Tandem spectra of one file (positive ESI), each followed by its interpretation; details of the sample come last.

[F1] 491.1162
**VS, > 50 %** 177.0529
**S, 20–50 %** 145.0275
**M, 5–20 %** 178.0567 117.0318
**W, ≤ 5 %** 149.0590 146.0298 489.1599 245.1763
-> Ion formula C23H23O12+; adduct and structure open. It comes off at 198 s.
Annotated peaks: 117.0318 C8H5O+ | 145.0275 C9H5O2+ | 177.0529 C10H9O3+

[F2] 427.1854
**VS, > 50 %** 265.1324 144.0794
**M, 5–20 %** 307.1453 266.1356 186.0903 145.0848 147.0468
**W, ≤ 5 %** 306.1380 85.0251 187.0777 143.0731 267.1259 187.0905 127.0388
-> Likely formula C23H26N2O6 ([M+H]+, ion C23H27N2O6+). It comes off at 189 s.
Annotated peaks: 144.0794 C10H10N+ | 186.0903 C12H12NO+ | 265.1324 C17H17N2O+
Ranked candidates for C23H26N2O6 [M+H]+: O=C(NCCc1cn(C2OC(CO)C(O)C(O)C2O)c2ccccc12)c1ccccc1 (in silico), p=23% | something else, p=77%

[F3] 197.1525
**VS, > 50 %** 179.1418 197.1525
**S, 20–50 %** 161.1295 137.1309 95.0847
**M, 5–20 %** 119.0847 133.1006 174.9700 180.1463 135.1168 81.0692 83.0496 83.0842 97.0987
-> Ion formula C12H21O2+; adduct and structure open. It comes off at 260 s.
Annotated peaks: 81.0692 C6H9+ | 83.0842 C6H11+ | 95.0847 C7H11+ | 119.0847 C9H11+ loss of C3H10O2 | 133.1006 C10H13+ loss of C2H8O2 | 137.1309 C10H17+ loss of C2H4O2 | 179.1418 C12H19O+ loss of H2O | 197.1525 precursor

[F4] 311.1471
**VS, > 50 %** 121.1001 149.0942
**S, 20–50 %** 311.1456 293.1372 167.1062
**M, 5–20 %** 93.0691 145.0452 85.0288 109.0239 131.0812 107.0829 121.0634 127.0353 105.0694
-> Ion formula C16H23O6+; adduct and structure open. It comes off at 188 s.
Annotated peaks: 93.0691 C7H9+ | 105.0694 C8H9+ | 121.0634 C8H9O+ | 121.1001 C9H13+ | 149.0942 C10H13O+ | 167.1062 C10H15O2+ | 293.1372 C16H21O5+ loss of H2O | 311.1456 precursor

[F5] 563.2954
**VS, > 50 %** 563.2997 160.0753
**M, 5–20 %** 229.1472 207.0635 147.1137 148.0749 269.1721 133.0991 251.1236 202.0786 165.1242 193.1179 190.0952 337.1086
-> Unknown. It comes off at 212 s.

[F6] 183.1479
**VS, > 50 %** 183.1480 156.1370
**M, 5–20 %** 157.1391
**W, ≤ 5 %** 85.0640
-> Likely formula C10H18N2O ([M+H]+, ion C10H19N2O+). It comes off at 173 s.
Annotated peaks: 156.1370 C9H18NO+ loss of HCN | 183.1480 precursor

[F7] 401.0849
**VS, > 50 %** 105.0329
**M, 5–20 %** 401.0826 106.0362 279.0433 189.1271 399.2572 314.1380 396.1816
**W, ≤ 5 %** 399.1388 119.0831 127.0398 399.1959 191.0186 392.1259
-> Ion formula C20H17O9+; adduct and structure open. Another ion of the same compound would help confirm this. It comes off at 194 s.
Annotated peaks: 105.0329 C7H5O+ | 401.0826 precursor

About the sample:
Source: Citrus sinensis
MS platform: maXis 4G
Study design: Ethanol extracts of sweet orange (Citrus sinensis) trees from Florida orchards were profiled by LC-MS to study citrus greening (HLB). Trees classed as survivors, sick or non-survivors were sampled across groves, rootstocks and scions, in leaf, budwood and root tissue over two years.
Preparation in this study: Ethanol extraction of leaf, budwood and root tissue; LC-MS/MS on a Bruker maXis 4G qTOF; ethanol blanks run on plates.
Strain: Parson Brown scion
Setting: orchard grove
Material: Roots
Health: Survivor
Extract: ethanol
Genotype: rootstock Sour Orange
Disease rating: 2
Dataset: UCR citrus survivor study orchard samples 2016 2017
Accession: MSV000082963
